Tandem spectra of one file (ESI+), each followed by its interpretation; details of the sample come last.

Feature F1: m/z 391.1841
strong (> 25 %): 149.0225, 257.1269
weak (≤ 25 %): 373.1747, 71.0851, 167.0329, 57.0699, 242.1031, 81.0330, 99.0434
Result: Tentative composition C20H27N2O6+. It comes off at 352 s.
Peaks:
  373.1747 C20H25N2O5+ (loss of H2O)
  257.1269 C15H17N2O2+
  167.0329 C8H7O4+
  149.0225 C8H5O3+
  99.0434 C5H7O2+
  81.0330 C5H5O+
  71.0851 C5H11+
  57.0699 C4H9+

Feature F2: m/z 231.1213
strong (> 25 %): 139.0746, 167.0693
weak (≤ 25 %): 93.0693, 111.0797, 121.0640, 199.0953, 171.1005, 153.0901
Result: C11H19O5+; most likely C11H18O5 as [M+H]+. No structure assigned. It comes off at 344 s.
Peaks:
  199.0953 C10H15O4+ (loss of CH4O)
  171.1005 C9H15O3+ (loss of C2H4O2)
  167.0693 C9H11O3+ (loss of C2H8O2)
  153.0901 C9H13O2+ (loss of C2H6O3)
  139.0746 C8H11O2+ (loss of C3H8O3)
  121.0640 C8H9O+
  111.0797 C7H11O+
  93.0693 C7H9+
Chance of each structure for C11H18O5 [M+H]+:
  dimethyl 4-oxononanedioate, COC(=O)CCCCC(=O)CCC(=O)OC: 0.18
  other: 0.82

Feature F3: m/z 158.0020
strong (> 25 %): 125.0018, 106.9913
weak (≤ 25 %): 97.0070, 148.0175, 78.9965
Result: Not annotated. It comes off at 343 s.

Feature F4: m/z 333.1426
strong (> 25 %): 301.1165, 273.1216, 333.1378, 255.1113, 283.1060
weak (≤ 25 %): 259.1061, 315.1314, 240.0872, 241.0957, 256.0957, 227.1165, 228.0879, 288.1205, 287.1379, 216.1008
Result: C17H21N2O5+; most likely C17H20N2O5 as [M+H]+. No structure assigned. It comes off at 342 s.
Peaks:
  315.1314 C17H19N2O4+ (loss of H2O)
  301.1165 C16H17N2O4+ (loss of CH4O)
  288.1205 C16H18NO4+ (loss of CH3NO)
  287.1379 C16H19N2O3+ (loss of CH2O2)
  283.1060 C16H15N2O3+ (loss of CH6O2)
  273.1216 C15H17N2O3+ (loss of C2H4O2)
  259.1061 C14H15N2O3+ (loss of C3H6O2)
  256.0957 C15H14NO3+ (loss of C2H7NO2)
  255.1113 C15H15N2O2+ (loss of C2H6O3)
  241.0957 C14H13N2O2+ (loss of C3H8O3)
  227.1165 C14H15N2O+
  216.1008 C13H14NO2+

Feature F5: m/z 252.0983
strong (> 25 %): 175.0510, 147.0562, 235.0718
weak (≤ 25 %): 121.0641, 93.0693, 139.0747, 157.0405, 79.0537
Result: C10H19ClNO4+; most likely C10H15ClO4 as [M+NH4]+. No structure assigned. It comes off at 348 s.
Peaks:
  235.0718 C10H16ClO4+ (loss of NH3)
  175.0510 C8H12ClO2+ (loss of C2H7NO2)
  157.0405 C8H10ClO+ (loss of C2H9NO3)
  147.0562 C7H12ClO+
  139.0747 C8H11O2+
  121.0641 C8H9O+
  93.0693 C7H9+
  79.0537 C6H7+

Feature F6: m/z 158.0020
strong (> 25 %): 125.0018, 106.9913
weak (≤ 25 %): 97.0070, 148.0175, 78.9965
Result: Not annotated. It comes off at 353 s.

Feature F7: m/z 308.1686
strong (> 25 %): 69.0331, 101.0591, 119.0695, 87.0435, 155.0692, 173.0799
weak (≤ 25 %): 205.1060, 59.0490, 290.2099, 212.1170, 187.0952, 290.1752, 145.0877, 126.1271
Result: C13H26NO7+; most likely C13H22O7 as [M+NH4]+. No structure assigned. It comes off at 350 s.
Peaks:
  205.1060 C9H17O5+
  187.0952 C9H15O4+
  173.0799 C8H13O4+
  155.0692 C8H11O3+
  119.0695 C5H11O3+
  101.0591 C5H9O2+
  87.0435 C4H7O2+
  69.0331 C4H5O+
  59.0490 C3H7O+
Chance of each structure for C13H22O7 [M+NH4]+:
  COC(=O)CC(C)OC(=O)CC(C)OC(=O)CC(C)O: 0.46
  other: 0.54

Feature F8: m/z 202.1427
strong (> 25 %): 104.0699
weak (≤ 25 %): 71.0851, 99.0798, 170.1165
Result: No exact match. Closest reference: a known compound, CCCCCC(=O)NC(C)C(=O)O ([M+H]+ 188.1281), shifted by +14.0157 (+CH2). 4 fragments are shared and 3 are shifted. Formula C10H19NO3, [M+H]+. The scaffold is a hypothesis. It comes off at 353 s.
Peaks:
  170.1165 C9H16NO2+ (loss of CH4O)
  104.0699 C4H10NO2+ (loss of C6H10O)
  99.0798 C6H11O+
  71.0851 C5H11+

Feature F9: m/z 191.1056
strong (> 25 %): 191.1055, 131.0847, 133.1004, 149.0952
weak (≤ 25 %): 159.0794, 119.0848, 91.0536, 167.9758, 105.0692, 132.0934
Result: Composition C12H15O2+; not identified further. It comes off at 351 s.
Peaks:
  191.1055 precursor
  159.0794 C11H11O+ (loss of CH4O)
  149.0952 C10H13O+ (loss of C2H2O)
  133.1004 C10H13+ (loss of C2H2O2)
  131.0847 C10H11+ (loss of C2H4O2)
  119.0848 C9H11+ (loss of C3H4O2)
  105.0692 C8H9+ (loss of C4H6O2)
  91.0536 C7H7+

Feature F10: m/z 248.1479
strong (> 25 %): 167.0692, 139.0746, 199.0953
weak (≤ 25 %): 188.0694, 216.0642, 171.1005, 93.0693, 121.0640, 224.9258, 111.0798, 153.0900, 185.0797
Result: C11H22NO5+; most likely C11H18O5 as [M+NH4]+. No structure assigned. Likely class: Keto acids and derivatives. It comes off at 342 s.
Peaks:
  199.0953 C10H15O4+ (loss of CH7NO)
  185.0797 C9H13O4+ (loss of C2H9NO)
  171.1005 C9H15O3+ (loss of C2H7NO2)
  167.0692 C9H11O3+ (loss of C2H11NO2)
  153.0900 C9H13O2+ (loss of C2H9NO3)
  139.0746 C8H11O2+
  121.0640 C8H9O+
  111.0798 C7H11O+
  93.0693 C7H9+

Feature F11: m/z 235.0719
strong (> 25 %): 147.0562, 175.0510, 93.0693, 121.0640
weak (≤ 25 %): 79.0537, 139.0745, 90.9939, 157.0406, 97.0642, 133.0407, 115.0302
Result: Composition C11H16KO3+; not identified further. This ion alone may not settle the call. It comes off at 349 s.
Peaks:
  175.0510 C9H12KO+ (loss of C2H4O2)
  157.0406 C9H10K+ (loss of C2H6O3)
  147.0562 C8H12K+ (loss of C3H4O3)
  139.0745 C8H11O2+ (loss of C3H5KO)
  133.0407 C7H10K+
  121.0640 C8H9O+
  97.0642 C6H9O+
  93.0693 C7H9+
  90.9939 C4H4K+
  79.0537 C6H7+

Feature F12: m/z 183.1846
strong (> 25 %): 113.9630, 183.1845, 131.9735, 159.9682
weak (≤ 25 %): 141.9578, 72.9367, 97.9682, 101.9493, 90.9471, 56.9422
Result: No confident match or formula. It comes off at 351 s.

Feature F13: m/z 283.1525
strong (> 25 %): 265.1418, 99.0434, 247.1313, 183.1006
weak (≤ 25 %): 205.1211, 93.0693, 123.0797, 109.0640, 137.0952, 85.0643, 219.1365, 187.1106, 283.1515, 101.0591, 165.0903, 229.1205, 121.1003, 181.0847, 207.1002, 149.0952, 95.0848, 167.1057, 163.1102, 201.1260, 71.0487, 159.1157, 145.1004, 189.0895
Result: Composition C15H23O5+; not identified further. This ion alone may not settle the call. It comes off at 346 s.
Peaks:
  283.1515 precursor
  265.1418 C15H21O4+ (loss of H2O)
  247.1313 C15H19O3+ (loss of 2 H2O)
  229.1205 C15H17O2+ (loss of 3 H2O)
  219.1365 C14H19O2+ (loss of CH2O2 + H2O)
  207.1002 C12H15O3+ (loss of C3H8O2)
  205.1211 C13H17O2+ (loss of C2H6O3)
  201.1260 C14H17O+ (loss of CH6O4)
  189.0895 C12H13O2+ (loss of C3H10O3)
  187.1106 C13H15O+ (loss of C2H8O4)
  183.1006 C10H15O3+
  181.0847 C10H13O3+
  167.1057 C10H15O2+
  165.0903 C10H13O2+
  163.1102 C11H15O+
  159.1157 C12H15+
  149.0952 C10H13O+
  145.1004 C11H13+
  137.0952 C9H13O+
  123.0797 C8H11O+
  121.1003 C9H13+
  109.0640 C7H9O+
  101.0591 C5H9O2+
  99.0434 C5H7O2+
  95.0848 C7H11+
  93.0693 C7H9+
  85.0643 C5H9O+
  71.0487 C4H7O+

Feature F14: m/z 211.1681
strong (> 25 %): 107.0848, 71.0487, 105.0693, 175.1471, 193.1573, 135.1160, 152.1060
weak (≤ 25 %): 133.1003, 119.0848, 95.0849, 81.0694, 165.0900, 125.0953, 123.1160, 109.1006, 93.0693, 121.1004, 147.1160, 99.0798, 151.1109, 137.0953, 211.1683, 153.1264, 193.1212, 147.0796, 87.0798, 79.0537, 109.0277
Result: C13H23O2+; most likely C13H22O2 as [M+H]+. No structure assigned. It comes off at 353 s.
Peaks:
  211.1683 precursor
  193.1573 C13H21O+ (loss of H2O)
  175.1471 C13H19+ (loss of 2 H2O)
  153.1264 C10H17O+ (loss of C3H6O)
  151.1109 C10H15O+ (loss of C3H8O)
  147.1160 C11H15+ (loss of C2H8O2)
  137.0953 C9H13O+ (loss of C4H10O)
  135.1160 C10H15+ (loss of C3H8O2)
  133.1003 C10H13+ (loss of C3H10O2)
  125.0953 C8H13O+ (loss of C5H10O)
  123.1160 C9H15+ (loss of C4H8O2)
  121.1004 C9H13+ (loss of C4H10O2)
  109.1006 C8H13+
  107.0848 C8H11+
  105.0693 C8H9+
  99.0798 C6H11O+
  95.0849 C7H11+
  93.0693 C7H9+
  87.0798 C5H11O+
  81.0694 C6H9+
  79.0537 C6H7+
  71.0487 C4H7O+
Chance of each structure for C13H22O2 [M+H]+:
  CC(=O)CCC=C(C)CCC(=O)C(C)C (in silico): 0.09
  C=C1CCC(O)C(C)(C)C1CCC(C)=O: 0.07
  4-(4-hydroxy-2,6,6-trimethylcyclohexen-1-yl)butan-2-one, CC(=O)CCC1=C(C)CC(O)CC1(C)C: 0.04
  other: 0.80

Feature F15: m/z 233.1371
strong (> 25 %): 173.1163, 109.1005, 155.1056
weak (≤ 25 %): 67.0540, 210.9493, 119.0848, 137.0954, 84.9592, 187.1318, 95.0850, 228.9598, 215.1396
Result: C11H21O5+; most likely C11H20O5 as [M+H]+. No structure assigned. It comes off at 353 s.
Peaks:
  187.1318 C10H19O3+ (loss of CH2O2)
  173.1163 C9H17O3+ (loss of C2H4O2)
  155.1056 C9H15O2+ (loss of C2H6O3)
  137.0954 C9H13O+ (loss of C2H8O4)
  119.0848 C9H11+
  109.1005 C8H13+
  95.0850 C7H11+
  67.0540 C5H7+

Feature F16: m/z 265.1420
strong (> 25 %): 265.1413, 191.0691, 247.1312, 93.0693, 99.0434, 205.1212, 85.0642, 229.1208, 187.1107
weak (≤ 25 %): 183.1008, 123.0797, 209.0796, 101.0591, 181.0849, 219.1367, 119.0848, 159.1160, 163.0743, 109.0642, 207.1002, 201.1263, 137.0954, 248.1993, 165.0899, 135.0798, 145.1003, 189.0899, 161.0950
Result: Composition C15H21O4+; not identified further. It comes off at 345 s.
Peaks:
  265.1413 precursor
  247.1312 C15H19O3+ (loss of H2O)
  229.1208 C15H17O2+ (loss of 2 H2O)
  219.1367 C14H19O2+ (loss of CH2O2)
  209.0796 C11H13O4+ (loss of C4H8)
  207.1002 C12H15O3+ (loss of C3H6O)
  205.1212 C13H17O2+ (loss of C2H4O2)
  201.1263 C14H17O+ (loss of CH2O2 + H2O)
  191.0691 C11H11O3+ (loss of C4H10O)
  189.0899 C12H13O2+ (loss of C3H8O2)
  187.1107 C13H15O+ (loss of C2H6O3)
  183.1008 C10H15O3+ (loss of C5H6O)
  181.0849 C10H13O3+ (loss of C5H8O)
  165.0899 C10H13O2+
  163.0743 C10H11O2+
  161.0950 C11H13O+
  159.1160 C12H15+
  145.1003 C11H13+
  137.0954 C9H13O+
  135.0798 C9H11O+
  123.0797 C8H11O+
  119.0848 C9H11+
  109.0642 C7H9O+
  101.0591 C5H9O2+
  99.0434 C5H7O2+
  93.0693 C7H9+
  85.0642 C5H9O+

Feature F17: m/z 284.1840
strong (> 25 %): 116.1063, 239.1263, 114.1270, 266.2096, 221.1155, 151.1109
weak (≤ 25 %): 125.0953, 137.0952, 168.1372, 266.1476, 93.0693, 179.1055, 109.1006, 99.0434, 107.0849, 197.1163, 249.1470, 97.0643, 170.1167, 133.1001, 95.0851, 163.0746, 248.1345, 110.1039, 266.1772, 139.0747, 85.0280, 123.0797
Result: Composition C15H26NO4+; not identified further. It comes off at 343 s.
Peaks:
  249.1470 C15H21O3+ (loss of H2O + NH3)
  239.1263 C13H19O4+ (loss of C2H7N)
  221.1155 C13H17O3+ (loss of C2H9NO)
  197.1163 C11H17O3+ (loss of C4H9NO)
  179.1055 C11H15O2+
  170.1167 C9H16NO2+
  168.1372 C10H18NO+
  151.1109 C10H15O+
  139.0747 C8H11O2+
  137.0952 C9H13O+
  133.1001 C10H13+
  125.0953 C8H13O+
  123.0797 C8H11O+
  109.1006 C8H13+
  107.0849 C8H11+
  99.0434 C5H7O2+
  97.0643 C6H9O+
  95.0851 C7H11+
  93.0693 C7H9+
  85.0280 C4H5O2+

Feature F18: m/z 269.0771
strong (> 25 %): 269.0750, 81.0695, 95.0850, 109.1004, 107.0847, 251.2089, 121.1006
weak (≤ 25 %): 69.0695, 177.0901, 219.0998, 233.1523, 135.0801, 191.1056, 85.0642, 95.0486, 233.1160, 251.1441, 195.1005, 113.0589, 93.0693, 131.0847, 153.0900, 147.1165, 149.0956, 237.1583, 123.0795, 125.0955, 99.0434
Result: C11H18KO5+; most likely C11H18O5 as [M+K]+. No structure assigned. This ion alone may not settle the call. It comes off at 344 s.
Peaks:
  269.0750 precursor
  195.1005 C11H15O3+ (loss of H3KO2)
  177.0901 C11H13O2+ (loss of H5KO3)
  153.0900 C9H13O2+
  149.0956 C10H13O+
  135.0801 C9H11O+
  131.0847 C10H11+
  125.0955 C8H13O+
  123.0795 C8H11O+
  121.1006 C9H13+
  113.0589 C6H9O2+
  109.1004 C8H13+
  107.0847 C8H11+
  99.0434 C5H7O2+
  95.0850 C7H11+
  95.0486 C6H7O+
  93.0693 C7H9+
  85.0642 C5H9O+
  81.0695 C6H9+
  69.0695 C5H9+

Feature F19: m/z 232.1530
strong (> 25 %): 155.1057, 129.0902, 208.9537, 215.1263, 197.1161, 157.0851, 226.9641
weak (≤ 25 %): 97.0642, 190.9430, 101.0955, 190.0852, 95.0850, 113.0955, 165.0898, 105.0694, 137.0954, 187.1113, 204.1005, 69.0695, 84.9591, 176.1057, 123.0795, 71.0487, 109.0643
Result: C11H22NO4+; most likely C11H18O4 as [M+NH4]+. No structure assigned. It comes off at 349 s.
Peaks:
  215.1263 C11H19O4+ (loss of NH3)
  197.1161 C11H17O3+ (loss of H2O + NH3)
  165.0898 C10H13O2+ (loss of CH9NO2)
  157.0851 C8H13O3+ (loss of C3H9NO)
  155.1057 C9H15O2+ (loss of C2H7NO2)
  137.0954 C9H13O+ (loss of C2H9NO3)
  129.0902 C7H13O2+
  123.0795 C8H11O+
  113.0955 C7H13O+
  109.0643 C7H9O+
  105.0694 C8H9+
  101.0955 C6H13O+
  97.0642 C6H9O+
  95.0850 C7H11+
  71.0487 C4H7O+
  69.0695 C5H9+

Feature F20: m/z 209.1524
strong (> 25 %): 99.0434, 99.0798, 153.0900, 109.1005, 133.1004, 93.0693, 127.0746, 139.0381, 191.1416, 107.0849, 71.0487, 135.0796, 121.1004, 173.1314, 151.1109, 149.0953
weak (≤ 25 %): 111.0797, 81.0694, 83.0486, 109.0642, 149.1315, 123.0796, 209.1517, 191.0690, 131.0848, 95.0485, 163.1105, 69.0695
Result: Composition C13H21O2+; not identified further. It comes off at 346 s.
Peaks:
  209.1517 precursor
  191.1416 C13H19O+ (loss of H2O)
  173.1314 C13H17+ (loss of 2 H2O)
  163.1105 C11H15O+ (loss of C2H6O)
  153.0900 C9H13O2+ (loss of C4H8)
  151.1109 C10H15O+ (loss of C3H6O)
  149.1315 C11H17+ (loss of C2H4O2)
  149.0953 C10H13O+ (loss of C3H8O)
  135.0796 C9H11O+ (loss of C4H10O)
  133.1004 C10H13+ (loss of C3H8O2)
  131.0848 C10H11+ (loss of C3H10O2)
  127.0746 C7H11O2+ (loss of C6H10)
  123.0796 C8H11O+ (loss of C5H10O)
  121.1004 C9H13+ (loss of C4H8O2)
  111.0797 C7H11O+ (loss of C6H10O)
  109.1005 C8H13+
  109.0642 C7H9O+
  107.0849 C8H11+
  99.0798 C6H11O+
  99.0434 C5H7O2+
  95.0485 C6H7O+
  93.0693 C7H9+
  83.0486 C5H7O+
  81.0694 C6H9+
  71.0487 C4H7O+
  69.0695 C5H9+

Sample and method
Listed for the study as a whole: environmental samples, Synechococcus
MS platform: Q Exactive Plus
Preparation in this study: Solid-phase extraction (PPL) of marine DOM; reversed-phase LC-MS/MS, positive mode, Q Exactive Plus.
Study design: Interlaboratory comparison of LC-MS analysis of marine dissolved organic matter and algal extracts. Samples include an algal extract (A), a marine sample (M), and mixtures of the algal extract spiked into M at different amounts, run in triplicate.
Sample: method: positive mode MS2, Q Exactive Plus; material: algal extract
Dataset: DOM Inter-Laboratory-LCMS-2021-Lab030
Repository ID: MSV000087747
